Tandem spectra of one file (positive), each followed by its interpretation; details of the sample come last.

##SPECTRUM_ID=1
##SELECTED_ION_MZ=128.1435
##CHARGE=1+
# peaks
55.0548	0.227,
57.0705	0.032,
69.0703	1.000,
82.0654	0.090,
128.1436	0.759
Ion formula C8H18N+; adduct and structure open. Estimated probability 1.00. tR 3.4 min.
Assigned peaks: 55.0548: C4H7+ | 69.0703: C5H9+ | 128.1436: precursor

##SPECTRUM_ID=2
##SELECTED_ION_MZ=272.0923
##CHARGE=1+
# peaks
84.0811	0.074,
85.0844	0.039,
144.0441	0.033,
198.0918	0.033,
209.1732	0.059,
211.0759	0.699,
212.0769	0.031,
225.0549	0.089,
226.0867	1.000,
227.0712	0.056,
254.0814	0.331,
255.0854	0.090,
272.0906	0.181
Ion formula C15H14NO4+; adduct and structure open. Estimated probability 0.99. tR 3.4 min.
Assigned peaks: 211.0759: C14H11O2+ | 225.0549: C14H9O3+ | 226.0867: C14H12NO2+ | 227.0712: C14H11O3+ | 254.0814: C15H12NO3+ | 272.0906: precursor

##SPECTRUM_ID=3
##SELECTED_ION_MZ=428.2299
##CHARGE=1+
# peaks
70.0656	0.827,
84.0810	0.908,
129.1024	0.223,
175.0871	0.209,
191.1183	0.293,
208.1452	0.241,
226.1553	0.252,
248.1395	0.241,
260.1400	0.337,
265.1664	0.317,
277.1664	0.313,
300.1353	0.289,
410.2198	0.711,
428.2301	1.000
Ion formula C22H30N5O4+; adduct and structure open. Estimated probability 0.98. tR 2.8 min.
Assigned peaks: 70.0656: C4H8N+ | 84.0810: C5H10N+ | 129.1024: C6H13N2O+ | 175.0871: C10H11N2O+ | 191.1183: C11H15N2O+ | 208.1452: C11H18N3O+ | 226.1553: C11H20N3O2+ | 248.1395: C13H18N3O2+ | 260.1400: C14H18N3O2+ | 265.1664: C13H21N4O2+ | 277.1664: C14H21N4O2+ | 300.1353: C16H18N3O3+ | 410.2198: C22H28N5O3+ | 428.2301: precursor

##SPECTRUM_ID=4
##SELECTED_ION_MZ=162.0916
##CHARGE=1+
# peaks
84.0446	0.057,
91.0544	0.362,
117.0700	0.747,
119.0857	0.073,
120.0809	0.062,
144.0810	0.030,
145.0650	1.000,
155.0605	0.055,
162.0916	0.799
Ion formula C10H12NO+; adduct and structure open. Estimated probability 0.99. tR 3.3 min.
Assigned peaks: 84.0446: C4H6NO+ | 91.0544: C7H7+ | 117.0700: C9H9+ | 119.0857: C9H11+ | 120.0809: C8H10N+ | 145.0650: C10H9O+ | 162.0916: precursor

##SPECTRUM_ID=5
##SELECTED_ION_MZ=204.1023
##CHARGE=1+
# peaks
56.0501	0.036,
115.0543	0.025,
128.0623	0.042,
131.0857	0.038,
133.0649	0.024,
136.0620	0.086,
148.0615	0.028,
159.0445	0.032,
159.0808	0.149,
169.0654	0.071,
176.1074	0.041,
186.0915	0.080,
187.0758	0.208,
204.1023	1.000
Ion formula C12H14NO2+; adduct and structure open. Estimated probability 0.98. tR 3.4 min.
Assigned peaks: 56.0501: C3H6N+ | 115.0543: C9H7+ | 128.0623: C10H8+• | 131.0857: C10H11+ | 133.0649: C9H9O+ | 159.0445: C10H7O2+ | 159.0808: C11H11O+ | 169.0654: C12H9O+ | 176.1074: C11H14NO+ | 186.0915: C12H12NO+ | 187.0758: C12H11O2+ | 204.1023: precursor
Possible structures for C12H13NO2 [M+H]+ (probability): 4-(3-aminopropyl)chromen-2-one, NCCCc1cc(=O)oc2ccccc12 (21%) | something else (79%)

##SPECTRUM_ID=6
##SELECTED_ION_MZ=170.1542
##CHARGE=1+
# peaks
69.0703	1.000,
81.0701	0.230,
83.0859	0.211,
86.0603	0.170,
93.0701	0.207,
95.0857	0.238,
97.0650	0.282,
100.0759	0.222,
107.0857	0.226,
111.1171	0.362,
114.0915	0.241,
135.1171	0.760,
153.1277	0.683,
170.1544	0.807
Ion formula C10H20NO+; adduct and structure open. Estimated probability 1.00. tR 3.5 min.
Assigned peaks: 69.0703: C5H9+ | 81.0701: C6H9+ | 83.0859: C6H11+ | 86.0603: C4H8NO+ | 93.0701: C7H9+ | 95.0857: C7H11+ | 97.0650: C6H9O+ | 100.0759: C5H10NO+ | 107.0857: C8H11+ | 111.1171: C8H15+ | 114.0915: C6H12NO+ | 135.1171: C10H15+ | 153.1277: C10H17O+ | 170.1544: precursor

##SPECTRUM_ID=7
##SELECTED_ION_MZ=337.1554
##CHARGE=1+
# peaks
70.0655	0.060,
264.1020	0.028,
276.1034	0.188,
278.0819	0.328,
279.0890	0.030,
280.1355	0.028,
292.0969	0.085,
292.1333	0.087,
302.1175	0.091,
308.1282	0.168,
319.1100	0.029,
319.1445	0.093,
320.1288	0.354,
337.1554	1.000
Ion C20H21N2O3+, likely [M+H]+ of C20H20N2O3; structure open. Estimated probability 0.94. tR 3.5 min.
Assigned peaks: 70.0655: C4H8N+ | 264.1020: C17H14NO2+ | 278.0819: C17H12NO3+ | 292.0969: C18H14NO3+ | 292.1333: C19H18NO2+ | 302.1175: C20H16NO2+ | 308.1282: C19H18NO3+ | 319.1445: C20H19N2O2+ | 320.1288: C20H18NO3+ | 337.1554: precursor

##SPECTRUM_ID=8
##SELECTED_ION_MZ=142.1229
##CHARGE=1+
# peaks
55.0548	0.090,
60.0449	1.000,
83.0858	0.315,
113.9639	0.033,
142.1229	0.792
Ion C8H16NO+, likely [M+H]+ of C8H15NO; structure open. Estimated probability 0.92. tR 2.7 min.
Assigned peaks: 55.0548: C4H7+ | 60.0449: C2H6NO+ | 83.0858: C6H11+ | 142.1229: precursor
Possible structures for C8H15NO [M+H]+ (probability): N-Cyclohexylacetamide, CC(=O)NC1CCCCC1 (47%) | something else (53%)

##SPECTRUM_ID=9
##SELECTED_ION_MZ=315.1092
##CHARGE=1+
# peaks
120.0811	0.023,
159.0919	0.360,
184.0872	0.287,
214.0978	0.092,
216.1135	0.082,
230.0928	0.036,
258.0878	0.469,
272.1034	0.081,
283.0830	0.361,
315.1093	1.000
Ion C15H15N4O4+, likely [M+H]+ of C15H14N4O4; structure open. Likely class: Pteridines and derivatives. Estimated probability 0.97. tR 3.1 min.
Assigned peaks: 120.0811: C8H10N+ | 159.0919: C10H11N2+ | 184.0872: C11H10N3+ | 214.0978: C12H12N3O+ | 216.1135: C12H14N3O+ | 230.0928: C12H12N3O2+ | 258.0878: C13H12N3O3+ | 272.1034: C14H14N3O3+ | 283.0830: C14H11N4O3+ | 315.1093: precursor

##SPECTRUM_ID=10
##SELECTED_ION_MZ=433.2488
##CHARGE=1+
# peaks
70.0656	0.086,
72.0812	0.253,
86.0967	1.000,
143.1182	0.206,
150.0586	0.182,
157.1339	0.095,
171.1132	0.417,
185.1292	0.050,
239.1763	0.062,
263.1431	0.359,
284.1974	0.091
Ion C19H37N4O5S+, likely [M+H]+ of C19H36N4O5S; structure open. Estimated probability 0.98. tR 2.8 min.
Assigned peaks: 70.0656: C4H8N+ | 72.0812: C4H10N+ | 86.0967: C5H12N+ | 143.1182: C7H15N2O+ | 150.0586: C5H12NO2S+ | 157.1339: C8H17N2O+ | 171.1132: C8H15N2O2+ | 185.1292: C9H17N2O2+ | 239.1763: C13H23N2O2+ | 263.1431: C11H23N2O3S+ | 284.1974: C14H26N3O3+

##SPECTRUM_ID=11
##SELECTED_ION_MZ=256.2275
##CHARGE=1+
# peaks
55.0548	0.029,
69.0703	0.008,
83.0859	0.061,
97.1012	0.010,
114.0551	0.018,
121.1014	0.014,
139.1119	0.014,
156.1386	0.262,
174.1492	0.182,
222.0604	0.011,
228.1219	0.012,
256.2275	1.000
Ion formula C15H30NO2+; adduct and structure open. Likely class: Fatty Acyls. Estimated probability 1.00. tR 3.4 min.
Assigned peaks: 55.0548: C4H7+ | 83.0859: C6H11+ | 114.0551: C5H8NO2+ | 121.1014: C9H13+ | 139.1119: C9H15O+ | 156.1386: C9H18NO+ | 174.1492: C9H20NO2+ | 256.2275: precursor

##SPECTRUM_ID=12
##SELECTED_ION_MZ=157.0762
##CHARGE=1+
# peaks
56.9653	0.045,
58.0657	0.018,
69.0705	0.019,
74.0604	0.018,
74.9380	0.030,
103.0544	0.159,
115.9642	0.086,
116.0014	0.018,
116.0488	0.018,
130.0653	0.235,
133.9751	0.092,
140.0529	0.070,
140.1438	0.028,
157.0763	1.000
Ion formula C10H9N2+; adduct and structure open. Estimated probability 1.00. tR 3.2 min.
Assigned peaks: 103.0544: C8H7+ | 116.0488: C8H6N+ | 130.0653: C9H8N+ | 157.0763: precursor

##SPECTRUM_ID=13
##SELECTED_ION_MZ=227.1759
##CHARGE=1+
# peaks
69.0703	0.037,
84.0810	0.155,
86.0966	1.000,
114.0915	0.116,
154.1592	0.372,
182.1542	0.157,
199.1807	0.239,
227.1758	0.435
Ion formula C12H23N2O2+; adduct and structure open. Likely class: Carboxylic acids and derivatives. Estimated probability 1.00. tR 3.4 min.
Assigned peaks: 84.0810: C5H10N+ | 86.0966: C5H12N+ | 114.0915: C6H12NO+ | 154.1592: C10H20N+ | 182.1542: C11H20NO+ | 199.1807: C11H23N2O+ | 227.1758: precursor

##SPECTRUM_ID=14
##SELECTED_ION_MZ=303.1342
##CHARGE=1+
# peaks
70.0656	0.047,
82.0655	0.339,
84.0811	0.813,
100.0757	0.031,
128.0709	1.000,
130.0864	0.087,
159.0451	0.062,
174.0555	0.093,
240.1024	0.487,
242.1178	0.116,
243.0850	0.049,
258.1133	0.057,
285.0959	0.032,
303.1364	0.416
Ion formula C16H19N2O4+; adduct and structure open. Estimated probability 0.98. tR 2.9 min.
Assigned peaks: 70.0656: C4H8N+ | 82.0655: C5H8N+ | 84.0811: C5H10N+ | 128.0709: C6H10NO2+ | 130.0864: C6H12NO2+ | 159.0451: C10H7O2+ | 174.0555: C10H8NO2+ | 240.1024: C15H14NO2+ | 242.1178: C15H16NO2+ | 258.1133: C15H16NO3+ | 303.1364: precursor
Possible structures for C16H18N2O4 [M+H]+ (probability): 2-amino-6-[(1,4-dioxonaphthalen-2-yl)amino]hexanoic acid, NC(CCCCNC1=CC(=O)c2ccccc2C1=O)C(=O)O (22%) | 6-amino-2-[(1,4-dioxonaphthalen-2-yl)amino]hexanoic acid, NCCCCC(NC1=CC(=O)c2ccccc2C1=O)C(=O)O (12%) | NC(CCCCNC1=CC(=O)C(=O)c2ccccc21)C(=O)O (in silico) (6%) | something else (60%)

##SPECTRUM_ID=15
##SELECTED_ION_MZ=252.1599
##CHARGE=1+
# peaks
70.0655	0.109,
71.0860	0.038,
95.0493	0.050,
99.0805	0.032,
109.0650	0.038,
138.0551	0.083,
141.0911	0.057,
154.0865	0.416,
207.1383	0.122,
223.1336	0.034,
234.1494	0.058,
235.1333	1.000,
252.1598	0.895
Ion formula C14H22NO3+; adduct and structure open. Estimated probability 1.00. tR 3.4 min.
Assigned peaks: 70.0655: C4H8N+ | 95.0493: C6H7O+ | 138.0551: C7H8NO2+ | 141.0911: C8H13O2+ | 154.0865: C8H12NO2+ | 207.1383: C13H19O2+ | 234.1494: C14H20NO2+ | 235.1333: C14H19O3+ | 252.1598: precursor

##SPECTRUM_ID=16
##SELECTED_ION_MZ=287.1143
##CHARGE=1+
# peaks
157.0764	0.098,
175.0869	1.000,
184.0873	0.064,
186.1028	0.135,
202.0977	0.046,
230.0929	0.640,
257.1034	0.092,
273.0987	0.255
Ion C14H15N4O3+, likely [M+H]+ of C14H14N4O3; structure open. Estimated probability 0.96. tR 3.2 min.
Assigned peaks: 157.0764: C10H9N2+ | 175.0869: C10H11N2O+ | 184.0873: C11H10N3+ | 186.1028: C11H12N3+ | 202.0977: C11H12N3O+ | 230.0929: C12H12N3O2+ | 257.1034: C13H13N4O2+ | 273.0987: C13H13N4O3+
Possible structures for C14H14N4O3 [M+H]+ (probability): 10-(methoxymethyl)-7,8-dimethylbenzo[g]pteridine-2,4-dione, COCn1c2nc(=O)[nH]c(=O)c-2nc2cc(C)c(C)cc21 (32%) | 10-(2-hydroxyethyl)-7,8-dimethylbenzo[g]pteridine-2,4-dione, Cc1cc2nc3c(=O)[nH]c(=O)nc-3n(CCO)c2cc1C (8%) | COCn1c(=O)nc(O)c2nc3cc(C)c(C)cc3nc21 (in silico) (4%) | Cc1cc2c(cc1C)[n+]([O-])c1c(=O)n(C)c(=O)nc-1n2C (3%) | something else (53%)

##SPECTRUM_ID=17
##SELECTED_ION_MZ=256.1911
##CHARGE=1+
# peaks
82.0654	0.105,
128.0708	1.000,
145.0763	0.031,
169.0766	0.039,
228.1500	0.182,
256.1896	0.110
Ion formula C14H26NO3+; adduct and structure open. Estimated probability 0.96. tR 3.3 min.
Assigned peaks: 82.0654: C5H8N+ | 128.0708: C6H10NO2+ | 256.1896: precursor

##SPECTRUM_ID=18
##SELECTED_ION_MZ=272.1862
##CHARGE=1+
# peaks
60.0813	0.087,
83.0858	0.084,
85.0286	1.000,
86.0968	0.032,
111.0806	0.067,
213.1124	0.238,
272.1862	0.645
CAR 7:1, C14H25NO4, [M+H]+; acylcarnitine by its class-specific fragments. tR 2.8 min.
Assigned peaks: 60.0813: C3H10N+ | 83.0858: C6H11+ | 85.0286: C4H5O2+ | 111.0806: C7H11O+ | 213.1124: C11H17O4+ | 272.1862: precursor

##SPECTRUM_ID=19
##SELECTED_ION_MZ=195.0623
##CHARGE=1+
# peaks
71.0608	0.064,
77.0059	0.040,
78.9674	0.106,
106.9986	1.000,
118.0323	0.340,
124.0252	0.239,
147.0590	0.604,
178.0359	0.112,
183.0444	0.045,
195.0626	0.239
Ion formula C6H15N2OS2+; adduct and structure open. Estimated probability 0.99. tR 3.0 min.
Assigned peaks: 71.0608: C3H7N2+ | 77.0059: C2H5OS+ | 78.9674: CH3S2+ | 106.9986: C3H7S2+ | 118.0323: C4H8NOS+ | 124.0252: C3H10NS2+ | 147.0590: C5H11N2OS+ | 178.0359: C6H12NOS2+ | 195.0626: precursor

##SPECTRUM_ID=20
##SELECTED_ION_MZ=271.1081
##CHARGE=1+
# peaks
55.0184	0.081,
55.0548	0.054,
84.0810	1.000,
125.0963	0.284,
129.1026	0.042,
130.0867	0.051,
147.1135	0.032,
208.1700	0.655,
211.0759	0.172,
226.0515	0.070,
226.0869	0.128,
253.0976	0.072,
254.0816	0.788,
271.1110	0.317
Ion formula C15H15N2O3+; adduct and structure open. Estimated probability 0.95. tR 3.4 min.
Assigned peaks: 55.0184: C3H3O+ | 55.0548: C4H7+ | 84.0810: C5H10N+ | 211.0759: C14H11O2+ | 226.0869: C14H12NO2+ | 253.0976: C15H13N2O2+ | 254.0816: C15H12NO3+ | 271.1110: precursor

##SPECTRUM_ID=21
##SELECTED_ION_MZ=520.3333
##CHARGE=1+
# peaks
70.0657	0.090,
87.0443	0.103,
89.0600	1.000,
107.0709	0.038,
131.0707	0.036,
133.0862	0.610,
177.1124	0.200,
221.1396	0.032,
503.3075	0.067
Ion formula C22H50NO12+; adduct and structure open. Likely class: Organooxygen compounds. Estimated probability 0.98. tR 2.9 min.
Assigned peaks: 87.0443: C4H7O2+ | 89.0600: C4H9O2+ | 133.0862: C6H13O3+ | 177.1124: C8H17O4+ | 503.3075: C22H47O12+

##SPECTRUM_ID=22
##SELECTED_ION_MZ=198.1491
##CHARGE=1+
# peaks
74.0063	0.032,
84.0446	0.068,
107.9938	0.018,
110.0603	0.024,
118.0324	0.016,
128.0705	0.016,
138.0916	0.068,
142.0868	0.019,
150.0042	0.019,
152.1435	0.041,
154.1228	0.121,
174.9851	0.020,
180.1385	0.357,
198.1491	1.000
Ion formula C11H20NO2+; adduct and structure open. Estimated probability 1.00. tR 3.4 min.
Assigned peaks: 84.0446: C4H6NO+ | 110.0603: C6H8NO+ | 128.0705: C6H10NO2+ | 138.0916: C8H12NO+ | 142.0868: C7H12NO2+ | 152.1435: C10H18N+ | 154.1228: C9H16NO+ | 180.1385: C11H18NO+ | 198.1491: precursor

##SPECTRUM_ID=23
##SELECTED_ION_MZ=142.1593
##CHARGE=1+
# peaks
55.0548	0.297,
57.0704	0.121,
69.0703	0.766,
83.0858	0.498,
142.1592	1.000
Ion formula C9H20N+; adduct and structure open. Estimated probability 1.00. tR 3.5 min.
Assigned peaks: 55.0548: C4H7+ | 57.0704: C4H9+ | 69.0703: C5H9+ | 83.0858: C6H11+ | 142.1592: precursor

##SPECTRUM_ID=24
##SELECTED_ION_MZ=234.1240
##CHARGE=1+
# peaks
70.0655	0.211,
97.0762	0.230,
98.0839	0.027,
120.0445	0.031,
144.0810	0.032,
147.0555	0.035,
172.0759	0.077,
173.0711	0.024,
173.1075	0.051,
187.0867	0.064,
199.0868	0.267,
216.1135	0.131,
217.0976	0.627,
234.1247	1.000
Ion C12H16N3O2+, likely [M+H]+ of C12H15N3O2; structure open. Estimated probability 0.78. tR 2.6 min.
Assigned peaks: 70.0655: C4H8N+ | 97.0762: C5H9N2+ | 120.0445: C7H6NO+ | 144.0810: C10H10N+ | 147.0555: C8H7N2O+ | 172.0759: C11H10NO+ | 173.1075: C11H13N2+ | 187.0867: C11H11N2O+ | 199.0868: C12H11N2O+ | 216.1135: C12H14N3O+ | 217.0976: C12H13N2O2+ | 234.1247: precursor
Possible structures for C12H15N3O2 [M+H]+ (probability): 3'-aminospiro[1H-3,1-benzoxazine-2,2'-piperidine]-4-one, NC1CCCNC12Nc1ccccc1C(=O)O2 (7%) | O=C1NC2CCCNC2(O)Nc2ccccc21 (4%) | something else (89%)

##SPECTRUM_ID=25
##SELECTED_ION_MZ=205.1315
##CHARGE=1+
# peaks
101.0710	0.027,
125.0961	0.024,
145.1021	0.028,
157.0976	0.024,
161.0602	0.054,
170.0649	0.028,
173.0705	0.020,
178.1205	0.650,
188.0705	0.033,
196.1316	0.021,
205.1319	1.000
Ion formula C10H18N2NaO+; adduct and structure open. Estimated probability 0.94. tR 3.3 min.
Assigned peaks: 101.0710: C4H9N2O+ | 178.1205: C9H17NNaO+ | 205.1319: precursor

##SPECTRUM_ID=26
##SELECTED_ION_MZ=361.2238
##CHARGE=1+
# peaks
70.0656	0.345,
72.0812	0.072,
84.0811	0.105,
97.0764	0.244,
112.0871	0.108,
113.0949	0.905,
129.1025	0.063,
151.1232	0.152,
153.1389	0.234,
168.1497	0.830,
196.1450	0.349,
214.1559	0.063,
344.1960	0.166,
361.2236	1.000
Best ion formula, uncertain: C19H29N4O3+. Estimated probability 0.77. tR 3.2 min.
Assigned peaks: 70.0656: C4H8N+ | 72.0812: C4H10N+ | 84.0811: C5H10N+ | 97.0764: C5H9N2+ | 112.0871: C5H10N3+ | 129.1025: C6H13N2O+ | 151.1232: C9H15N2+ | 153.1389: C9H17N2+ | 168.1497: C9H18N3+ | 196.1450: C10H18N3O+ | 214.1559: C10H20N3O2+ | 361.2236: precursor

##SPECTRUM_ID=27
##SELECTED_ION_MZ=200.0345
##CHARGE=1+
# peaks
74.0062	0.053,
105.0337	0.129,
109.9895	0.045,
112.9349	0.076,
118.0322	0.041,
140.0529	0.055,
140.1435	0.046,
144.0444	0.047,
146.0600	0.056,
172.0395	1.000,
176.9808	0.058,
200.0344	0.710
Ion formula C11H6NO3+; adduct and structure open. Another ion of the same compound would help confirm this. Estimated probability 0.98. tR 3.3 min.
Assigned peaks: 144.0444: C9H6NO+ | 172.0395: C10H6NO2+ | 200.0344: precursor

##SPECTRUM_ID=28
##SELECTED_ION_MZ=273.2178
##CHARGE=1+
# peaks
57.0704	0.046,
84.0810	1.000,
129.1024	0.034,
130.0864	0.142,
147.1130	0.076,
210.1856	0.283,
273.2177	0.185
Ion C14H29N2O3+, likely [M+H]+ of C14H28N2O3; structure open. Likely class: Carboxylic acids and derivatives. Estimated probability 1.00. tR 3.4 min.
Assigned peaks: 57.0704: C4H9+ | 84.0810: C5H10N+ | 130.0864: C6H12NO2+ | 147.1130: C6H15N2O2+ | 210.1856: C13H24NO+ | 273.2177: precursor
Possible structures for C14H28N2O3 [M+H]+ (probability): N(6)-(Octanoyl)lysine, CCCCCCCC(=O)NCCCCC(N)C(=O)O (30%) | Lys-C8:0, CCCCCCCC(=O)NC(CCCCN)C(=O)O (15%) | something else (55%)

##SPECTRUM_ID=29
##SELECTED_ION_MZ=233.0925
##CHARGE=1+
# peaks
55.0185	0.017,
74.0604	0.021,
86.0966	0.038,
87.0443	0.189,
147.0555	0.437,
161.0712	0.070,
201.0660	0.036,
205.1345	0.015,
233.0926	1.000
Ion C12H13N2O3+, likely [M+H]+ of C12H12N2O3; structure open. Estimated probability 0.95. tR 3.2 min.
Assigned peaks: 74.0604: C3H8NO+ | 87.0443: C4H7O2+ | 147.0555: C8H7N2O+ | 161.0712: C9H9N2O+ | 201.0660: C11H9N2O2+ | 233.0926: precursor
Possible structures for C12H12N2O3 [M+H]+ (probability): methyl 3-(4-oxoquinazolin-3-yl)propanoate, COC(=O)CCn1cnc2ccccc2c1=O (23%) | something else (77%)

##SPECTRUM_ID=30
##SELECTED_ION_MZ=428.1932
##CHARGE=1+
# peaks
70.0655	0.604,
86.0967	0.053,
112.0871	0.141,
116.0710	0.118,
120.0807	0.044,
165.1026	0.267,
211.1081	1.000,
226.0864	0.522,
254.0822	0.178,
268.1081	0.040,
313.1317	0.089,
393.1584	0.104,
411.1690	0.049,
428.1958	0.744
Ion C21H26N5O5+, likely [M+H]+ of C21H25N5O5; structure open. Estimated probability 0.94. tR 3.3 min.
Assigned peaks: 70.0655: C4H8N+ | 86.0967: C5H12N+ | 112.0871: C5H10N3+ | 116.0710: C5H10NO2+ | 120.0807: C8H10N+ | 165.1026: C9H13N2O+ | 211.1081: C10H15N2O3+ | 226.0864: C14H12NO2+ | 254.0822: C15H12NO3+ | 268.1081: C15H14N3O2+ | 428.1958: precursor

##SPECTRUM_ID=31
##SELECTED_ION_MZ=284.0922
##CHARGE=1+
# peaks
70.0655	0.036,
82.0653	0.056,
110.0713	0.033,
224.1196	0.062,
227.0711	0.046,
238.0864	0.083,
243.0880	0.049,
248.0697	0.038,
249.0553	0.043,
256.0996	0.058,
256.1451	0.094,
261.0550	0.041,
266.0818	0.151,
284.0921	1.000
Ion formula C16H14NO4+; adduct and structure open. Estimated probability 0.94. tR 3.3 min.
Assigned peaks: 70.0655: C4H8N+ | 82.0653: C5H8N+ | 227.0711: C14H11O3+ | 238.0864: C15H12NO2+ | 249.0553: C16H9O3+ | 266.0818: C16H12NO3+ | 284.0921: precursor
Possible structures for C16H13NO4 [M+H]+ (probability): Virstatin, O=C(O)CCCN1C(=O)c2cccc3cccc(c23)C1=O (21%) | CCc1[nH]c2ccccc2c1C1=C(O)C(=O)C=C(O)C1=O (4%) | Cc1ccc2c(C3=C(O)C(=O)C=C(O)C3=O)c(C)[nH]c2c1 (3%) | something else (72%)

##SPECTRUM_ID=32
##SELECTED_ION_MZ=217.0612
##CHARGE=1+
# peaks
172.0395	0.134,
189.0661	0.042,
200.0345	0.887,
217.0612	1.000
Ion formula C11H9N2O3+; adduct and structure open. Estimated probability 1.00. tR 3.3 min.
Assigned peaks: 172.0395: C10H6NO2+ | 189.0661: C10H9N2O2+ | 200.0345: C11H6NO3+ | 217.0612: precursor

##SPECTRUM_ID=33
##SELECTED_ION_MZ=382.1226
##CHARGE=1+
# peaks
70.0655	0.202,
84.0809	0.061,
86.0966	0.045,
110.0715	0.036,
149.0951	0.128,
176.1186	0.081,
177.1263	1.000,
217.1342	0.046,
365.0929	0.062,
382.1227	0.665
Best formula C20H19N3O3S as [M+H]+; not identified further. tR 2.6 min.
Assigned peaks: 70.0655: C4H8N+ | 84.0809: C5H10N+ | 86.0966: C5H12N+ | 149.0951: C8H11N3+• | 176.1186: C10H14N3+ | 177.1263: C10H15N3+• | 382.1227: precursor

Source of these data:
Source given for the study: Bacteria
Instrument: Q Exactive
Strain: JB182
Treatment: iron added
Title: Cheese culture extracts 20190516
